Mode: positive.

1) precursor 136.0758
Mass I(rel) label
68.050 7 C4H6N+ loss of C4H4O
80.050 5 C5H6N+ loss of C3H4O
81.034 7 C5H5O+ loss of C3H5N
81.045 5
81.071 14 C6H9+ loss of C2HNO
91.055 29 C7H7+ loss of CH3NO
93.070 5 C7H9+ loss of HNCO
94.042 14 C6H6O+•
95.050 15 C6H7O+ loss of C2H3N
95.061 5
95.086 9
96.069 7
108.045 4 C6H6NO+ loss of C2H4
109.076 9
110.072 5
119.049 16 C8H7O+ loss of NH3
122.036 20
136.076 100 precursor
Interpretation: Ion formula C8H10NO+; adduct and structure open.

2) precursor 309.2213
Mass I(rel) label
67.055 38 C5H7+
79.055 37 C6H7+
81.071 55 C6H9+
91.055 48 C7H7+
93.070 81 C7H9+
95.050 54 C6H7O+
95.086 43 C7H11+
105.070 81 C8H9+
107.086 37 C8H11+
119.086 63 C9H11+ loss of C13H18O
121.101 100 C9H13+ loss of C13H16O
131.086 41 C10H11+ loss of C12H18O
133.101 43 C10H13+ loss of C12H16O
143.086 28 C11H11+ loss of C11H18O
145.101 49 C11H13+ loss of C11H16O
157.101 33 C12H13+ loss of C10H16O
159.117 34 C12H15+ loss of C10H14O
309.221 61 precursor
Interpretation: Ion formula C22H29O+; adduct and structure open.
Ranked candidates: CC(C=CC=C(C)C=CC1C(C)=CC(O)CC1(C)C)=CC=CC=O as [M+H-H2O]+ (19%); CC(C=CC=C(C)C=CC=CC1=C(C)C=CCC1(C)C)=CC=O as [M+H]+ (11%); 2,6,11,15-tetramethyloctadeca-2,4,6,8,10,12,14,16-octaenal, CC=CC(C)=CC=CC(C)=CC=CC=C(C)C=CC=C(C)C=O as [M+H]+ (4%); not listed (66%)

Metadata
MS platform: Q Exactive Orbitrap
